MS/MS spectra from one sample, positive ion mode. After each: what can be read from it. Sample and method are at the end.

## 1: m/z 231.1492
TOP (60-100%): 231.149 [precursor] 121.065 [C8H9O+]
HIGH (25-60%): 111.092 [C6H11N2+] 84.081 [C5H10N+]
MID (5-25%): 120.081 [C8H10N+] 181.097 203.118 [C12H15N2O+]
LOW (0-5%): 103.055 [C8H7+] 224.875
What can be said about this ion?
Ion formula C14H19N2O+; adduct and structure open. It comes off at 129 s.
Structure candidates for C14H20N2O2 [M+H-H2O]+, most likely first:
  N-[2-(4-hydroxyphenyl)ethyl]piperidine-2-carboxamide, O=C(NCCc1ccc(O)cc1)C1CCCCN1 0.24
  O=C(NC1CCCc2occc21)C1CCCCN1 0.07
  something else 0.69

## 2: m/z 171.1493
TOP (60-100%): 89.071 [C3H9N2O+] 72.045 [C3H6NO+] 171.149 [precursor]
MID (5-25%): 83.086 [C6H11+] 55.055 [C4H7+] 86.097 [C5H12N+]
LOW (0-5%): 126.092 [C7H12NO+] 145.057 69.071 72.081 56.965 130.065 114.091 57.071 97.065 98.097 94.062 61.011 84.045 80.037
What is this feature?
Likely formula C9H18N2O ([M+H]+, ion C9H19N2O+). It comes off at 166 s.
Structure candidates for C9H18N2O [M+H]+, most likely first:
  3-Cyclohexyl-1,1-dimethylurea, CN(C)C(=O)NC1CCCCC1 0.38
  something else 0.62

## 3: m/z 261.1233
TOP (60-100%): 70.066 [C4H8N+ pyrrolinium (proline/pyrrolidine immonium)] 136.076 [C8H10NO+ tyrosine immonium]
HIGH (25-60%): 261.124 [precursor] 107.050 [C7H7O+ hydroxybenzyl] 98.060 [C5H8NO+]
MID (5-25%): 155.081 [C7H11N2O2+] 151.075 224.877 215.118 120.081 119.049 [C8H7O+] 111.092 121.064 113.071 [C5H9N2O+] 91.055 154.073
LOW (0-5%): 151.986 85.049
Best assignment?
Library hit: cyclo(tyrosyl-prolyl); C14H16N2O3; [M+H]+; O=C1C(Cc2ccc(O)cc2)N=C(O)C2CCCN12. Belongs to Organic acids and derivatives > Carboxylic acids and derivatives. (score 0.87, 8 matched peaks). It comes off at 135 s.

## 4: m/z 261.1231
TOP (60-100%): 136.076 [C8H10NO+ tyrosine immonium] 70.066 [C4H8N+ pyrrolinium (proline/pyrrolidine immonium)]
HIGH (25-60%): 261.123 [precursor]
MID (5-25%): 120.081 107.050 [C7H7O+ hydroxybenzyl] 98.060 [C5H8NO+] 215.119 155.082 [C7H11N2O2+] 119.049 [C8H7O+] 154.073 233.129 [C13H17N2O2+] 243.114
LOW (0-5%): 187.123 221.955 221.930 188.106 [C12H14NO+] 147.044 [C9H7O2+] 121.065 130.911
Best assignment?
[M+H]+ of cyclo(tyrosyl-prolyl) (C14H16N2O3); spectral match. O=C1C(Cc2ccc(O)cc2)N=C(O)C2CCCN12. Class: Carboxylic acids and derivatives. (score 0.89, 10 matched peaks). It comes off at 152 s.

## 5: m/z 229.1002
TOP (60-100%): 181.097 [C9H13N2O2+]
HIGH (25-60%): 229.099 [precursor] 86.097 [C5H12N+] 70.066 [C4H8N+]
MID (5-25%): 88.022 [C3H6NS+] 125.071 [C6H9N2O+] 153.102 [C8H13N2O+]
LOW (0-5%): 211.122 105.070 [C8H9+] 220.922 211.086 114.092 204.800
What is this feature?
Likely formula C10H16N2O2S ([M+H]+, ion C10H17N2O2S+). Likely class: Carboxylic acids and derivatives. It comes off at 160 s.
Structure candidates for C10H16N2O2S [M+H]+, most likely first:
  cyclo(methionylpropyl), CSCCC1NC(=O)C2CCCN2C1=O 0.45
  something else 0.55

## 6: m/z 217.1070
TOP (60-100%): 155.070 [C8H11O3+] 111.044 [C6H7O2+] 173.081 [C8H13O4+]
HIGH (25-60%): 217.107 [precursor] 83.050 [C5H7O+]
MID (5-25%): 129.055 [C6H9O3+] 101.060 [C5H9O2+] 55.055 [C4H7+] 89.060 [C4H9O2+] 127.076 [C7H11O2+] 199.097 [C10H15O4+]
LOW (0-5%): 89.024 87.045 113.060 85.065 83.086 137.060 59.050 67.055 99.045 80.948
Identity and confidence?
Ion formula C10H17O5+; adduct and structure open. It comes off at 153 s.

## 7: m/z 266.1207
TOP (60-100%): 105.070 [C8H9+]
HIGH (25-60%): 266.121 [precursor]
MID (5-25%): 162.091 [C10H12NO+] 134.097 [C9H12N+] 200.106 [C13H14NO+]
LOW (0-5%): 248.110 218.118 172.112 144.080 61.011 188.107 176.107 117.070 127.022 60.073
What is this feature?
Best ion formula, uncertain: C14H20NO2S+. It comes off at 139 s.

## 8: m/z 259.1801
TOP (60-100%): 121.065 [C8H9O+] 259.180 [precursor] 139.123 [C8H15N2+]
MID (5-25%): 93.070 [C7H9+]
LOW (0-5%): 224.907 146.060 [C9H8NO+] 241.097 225.801 125.069 223.249 142.995
Annotation?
Ion formula C16H23N2O+; adduct and structure open. It comes off at 158 s.

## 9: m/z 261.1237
TOP (60-100%): 136.076 [C8H10NO+ tyrosine immonium] 70.066 [C4H8N+ pyrrolinium (proline/pyrrolidine immonium)] 261.124 [precursor]
HIGH (25-60%): 107.050 [C7H7O+ hydroxybenzyl] 98.060 [C5H8NO+]
MID (5-25%): 155.081 [C7H11N2O2+] 215.117 121.065 154.073 218.260 124.063 147.043 [C9H7O2+] 233.128 113.071 [C5H9N2O+] 99.900
LOW (0-5%): 89.113
What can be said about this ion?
cyclo(tyrosyl-prolyl), C14H16N2O3, [M+H]+, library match (level 2). SMILES O=C1C(Cc2ccc(O)cc2)N=C(O)C2CCCN12. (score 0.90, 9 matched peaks). It comes off at 143 s.

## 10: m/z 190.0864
TOP (60-100%): 130.065 [C9H8N+] 144.081 [C10H10N+]
HIGH (25-60%): 172.076 [C11H10NO+] 118.065 [C8H8N+]
MID (5-25%): 190.087 [precursor] 167.055 73.029 [C3H5O2+] 169.035
LOW (0-5%): 169.051 166.981 79.975 168.968
What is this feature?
Likely formula C11H11NO2 ([M+H]+, ion C11H12NO2+). Likely class: Indoles and derivatives. It comes off at 151 s.
Structure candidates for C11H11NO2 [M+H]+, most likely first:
  2-hydroxy-3-(1H-indol-3-yl)propanal, O=CC(O)Cc1c[nH]c2ccccc12 0.13
  2-hydroxy-3-(1H-indol-2-yl)propanal, O=CC(O)Cc1cc2ccccc2[nH]1 0.05
  something else 0.82

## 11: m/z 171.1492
TOP (60-100%): 89.071 [C3H9N2O+] 72.045 [C3H6NO+] 171.149 [precursor]
MID (5-25%): 83.086 [C6H11+] 55.055 [C4H7+] 86.097 [C5H12N+]
LOW (0-5%): 126.091 [C7H12NO+] 98.097 72.081 69.070 144.080 114.092 141.970 82.934 97.065
Identity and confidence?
Likely formula C9H18N2O ([M+H]+, ion C9H19N2O+). It comes off at 153 s.
Structure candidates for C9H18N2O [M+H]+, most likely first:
  3-Cyclohexyl-1,1-dimethylurea, CN(C)C(=O)NC1CCCCC1 0.38
  something else 0.62

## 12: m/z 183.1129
TOP (60-100%): 155.118 [C8H15N2O+] 70.066 [C4H8N+] 138.128
HIGH (25-60%): 127.123 [C7H15N2+] 86.097 [C5H12N+] 155.154
MID (5-25%): 98.097 [C6H12N+] 99.056 [C4H7N2O+] 74.097 [C4H12N+] 183.113 [precursor] 69.070 [C5H9+]
LOW (0-5%): 71.086 [C5H11+] 113.964 72.045 [C3H6NO+] 84.081 [C5H10N+] 131.974 112.063 96.081 155.975 87.056 100.112 126.128
Identity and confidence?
Ion formula C9H15N2O2+; adduct and structure open. Likely class: Carboxylic acids and derivatives. It comes off at 130 s.
Structure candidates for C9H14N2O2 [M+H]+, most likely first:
  Cyclo(dehydroala-Leu), C=C1NC(=O)C(CC(C)C)NC1=O 0.22
  Cyclo-(dehydroAla-Ile), C=C1NC(=O)C(C(C)CC)NC1=O 0.04
  something else 0.74

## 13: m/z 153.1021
TOP (60-100%): 153.102 [precursor]
HIGH (25-60%): 83.061 [C4H7N2+]
MID (5-25%): 135.091 [C8H11N2+] 138.079 [C7H10N2O+•] 82.934
LOW (0-5%): 107.086 70.942 125.107 [C7H13N2+] 125.070 [C6H9N2O+] 129.979 135.081 125.060 118.955 111.080 [C7H11O+] 111.045 97.076 [C5H9N2+] 93.070 [C7H9+] 142.959 72.055 111.969 56.933 119.076
Which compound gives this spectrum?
Ion formula C8H13N2O+; adduct and structure open. It comes off at 145 s.

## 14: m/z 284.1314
TOP (60-100%): 105.070 [C8H9+]
MID (5-25%): 134.097 [C9H12N+] 163.042 [C6H11O3S+] 61.011 [C2H5S+] 122.097 [C8H12N+] 91.022 [C3H7OS+] 200.107 [C13H14NO+] 248.111 [C14H18NOS+] 284.133 [precursor] 127.021 [C6H7OS+] 103.022 [C4H7OS+] 266.121 [C14H20NO2S+] 164.107 [C10H14NO+]
LOW (0-5%): 162.091 [C10H12NO+] 194.117 73.029 145.031 176.106 75.027 223.052 201.114 130.065
Annotation?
Likely formula C14H21NO3S ([M+H]+, ion C14H22NO3S+). It comes off at 130 s.

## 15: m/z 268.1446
TOP (60-100%): 136.099 [C8H12N2+•]
HIGH (25-60%): 268.144 [precursor] 135.092 [C8H11N2+]
MID (5-25%): 121.065 [C8H9O+] 223.086 [C14H11N2O+]
LOW (0-5%): 223.022 122.068 136.062 209.107 105.070 202.107 148.059 233.158
Best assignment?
Ion formula C16H18N3O+; adduct and structure open. It comes off at 127 s.
Structure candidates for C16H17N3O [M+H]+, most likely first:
  3-[2-(dimethylamino)anilino]-1,3-dihydroindol-2-one, CN(C)c1ccccc1NC1C(=O)Nc2ccccc21 0.10
  3-[4-(dimethylamino)anilino]-1,3-dihydroindol-2-one, CN(C)c1ccc(NC2C(=O)Nc3ccccc32)cc1 0.06
  something else 0.84

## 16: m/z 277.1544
TOP (60-100%): 136.076 [C8H10NO+]
HIGH (25-60%): 86.097 [C5H12N+] 107.049 [C7H7O+]
MID (5-25%): 171.113 [C8H15N2O2+] 204.138 [C13H18NO+] 277.152 [precursor] 249.159 114.091 121.066
LOW (0-5%): 232.134 173.903 241.751
Best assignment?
[M+H]+, C15H20N2O3, c1cc(O)ccc1CC1NC(=O)C(CC(C)C)NC1=O, Cyclo(Tyr-Leu) [level 2] A positional isomer or stereoisomer could give the same spectrum. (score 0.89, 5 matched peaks). It comes off at 131 s.

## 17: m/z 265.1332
TOP (60-100%): 121.065 [C8H9O+] 265.133 [precursor] 145.076 [C9H9N2+]
MID (5-25%): 221.203 226.947 67.996
What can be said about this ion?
Likely formula C17H16N2O ([M+H]+, ion C17H17N2O+). It comes off at 168 s.
Structure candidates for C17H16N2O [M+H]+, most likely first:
  4-methyl-2-[(quinolin-8-ylamino)methyl]phenol, Cc1ccc(O)c(CNc2cccc3cccnc23)c1 0.27
  4-[2-(quinolin-8-ylamino)ethyl]phenol, Oc1ccc(CCNc2cccc3cccnc23)cc1 0.03
  something else 0.70

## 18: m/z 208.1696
TOP (60-100%): 121.065 [C8H9O+]
HIGH (25-60%): 184.969 140.071
MID (5-25%): 208.170 [precursor] 174.985
LOW (0-5%): 88.112 [C5H14N+]
Best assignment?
Ion formula C13H22NO+; adduct and structure open. Likely class: Phenols. It comes off at 144 s.

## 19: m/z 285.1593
TOP (60-100%): 136.076 [C8H10NO+]
MID (5-25%): 105.070 [C8H9+] 122.097 [C8H12N+] 267.112 121.065 [C8H9O+] 223.087 [C14H11N2O+] 107.049 [C7H7O+] 91.055 [C7H7+] 119.049 [C8H7O+]
LOW (0-5%): 162.092 [C10H12NO+] 224.894 268.976 148.075 228.851
Identity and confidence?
Likely formula C17H20N2O2 ([M+H]+, ion C17H21N2O2+). Likely class: Carboxylic acids and derivatives. It comes off at 161 s.
Structure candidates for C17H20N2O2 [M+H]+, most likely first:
  2-amino-3-(4-hydroxyphenyl)-N-(2-phenylethyl)propanamide, NC(Cc1ccc(O)cc1)C(=O)NCCc1ccccc1 (in silico) 0.22
  something else 0.78

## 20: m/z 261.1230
TOP (60-100%): 136.076 [C8H10NO+ tyrosine immonium] 70.066 [C4H8N+ pyrrolinium (proline/pyrrolidine immonium)]
HIGH (25-60%): 261.126 [precursor] 107.049 [C7H7O+ hydroxybenzyl]
MID (5-25%): 98.060 [C5H8NO+] 155.081 [C7H11N2O2+] 224.902 113.071 [C5H9N2O+] 151.074 147.044 [C9H7O2+]
LOW (0-5%): 243.115 154.075 256.266
Annotation?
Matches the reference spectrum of cyclo(tyrosyl-prolyl). Formula C14H16N2O3, ion [M+H]+, structure O=C1C(Cc2ccc(O)cc2)N=C(O)C2CCCN12. A positional isomer or stereoisomer could give the same spectrum. (Organic acids and derivatives > Carboxylic acids and derivatives). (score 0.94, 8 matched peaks). It comes off at 168 s.

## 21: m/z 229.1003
TOP (60-100%): 181.097 [C9H13N2O2+]
HIGH (25-60%): 211.123
MID (5-25%): 229.098 [precursor] 125.071 [C6H9N2O+] 86.097 [C5H12N+] 105.070 [C8H9+] 70.066 [C4H8N+] 220.925 88.022 [C3H6NS+] 211.086
LOW (0-5%): 153.101 128.932 51.078 58.014
Which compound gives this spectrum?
Likely formula C10H16N2O2S ([M+H]+, ion C10H17N2O2S+). Likely class: Carboxylic acids and derivatives. It comes off at 154 s.
Structure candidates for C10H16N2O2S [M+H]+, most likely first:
  cyclo(methionylpropyl), CSCCC1NC(=O)C2CCCN2C1=O 0.45
  something else 0.55

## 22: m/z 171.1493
TOP (60-100%): 89.071 [C3H9N2O+] 72.045 [C3H6NO+] 171.149 [precursor]
MID (5-25%): 83.086 [C6H11+] 55.055 [C4H7+] 86.097 [C5H12N+] 114.043
LOW (0-5%): 126.091 [C7H12NO+] 69.070 [C5H9+] 72.081 [C4H10N+] 114.092 [C6H12NO+] 97.065 98.097 143.118 134.870 107.050 84.045 75.034
What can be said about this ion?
Likely formula C9H18N2O ([M+H]+, ion C9H19N2O+). It comes off at 143 s.
Structure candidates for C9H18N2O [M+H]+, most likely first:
  3-Cyclohexyl-1,1-dimethylurea, CN(C)C(=O)NC1CCCCC1 0.38
  something else 0.62

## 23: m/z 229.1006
TOP (60-100%): 181.097 [C9H13N2O2+]
MID (5-25%): 121.065 [C8H9O+] 109.076 [C6H9N2+] 125.071 [C6H9N2O+]
LOW (0-5%): 70.066 153.102 211.144 221.059 229.100 [precursor] 211.087 88.076 82.066 221.034 141.102 84.081 93.070
Best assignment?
Ion formula C10H17N2O2S+; adduct and structure open. It comes off at 128 s.

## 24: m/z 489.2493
TOP (60-100%): 245.128 [C14H17N2O2+]
HIGH (25-60%): 70.066 [C4H8N+]
MID (5-25%): 120.081 [C8H10N+] 217.133 [C13H17N2O+] 154.074
LOW (0-5%): 172.111 221.896 221.874 100.927
Annotation?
Ion formula C28H33N4O4+; adduct and structure open. Likely class: Carboxylic acids and derivatives. It comes off at 149 s.

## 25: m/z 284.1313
TOP (60-100%): 105.070 [C8H9+]
MID (5-25%): 122.097 [C8H12N+] 163.042 [C6H11O3S+] 134.097 [C9H12N+] 91.022 [C3H7OS+] 248.110 [C14H18NOS+] 200.107 [C13H14NO+] 61.011 [C2H5S+] 127.021 [C6H7OS+] 284.133 [precursor] 249.102 164.107 [C10H14NO+]
LOW (0-5%): 103.022 [C4H7OS+] 267.113 194.117 266.121 75.027 145.032 73.029 218.117 162.092 97.029
Annotation?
Likely formula C14H21NO3S ([M+H]+, ion C14H22NO3S+). It comes off at 140 s.

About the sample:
Source: Escherichia coli
Acquired on: Q Exactive HF
Preparation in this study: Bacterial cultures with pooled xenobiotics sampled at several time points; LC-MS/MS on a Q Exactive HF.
Time: time point 7
Method: Q Exactive HF
Title: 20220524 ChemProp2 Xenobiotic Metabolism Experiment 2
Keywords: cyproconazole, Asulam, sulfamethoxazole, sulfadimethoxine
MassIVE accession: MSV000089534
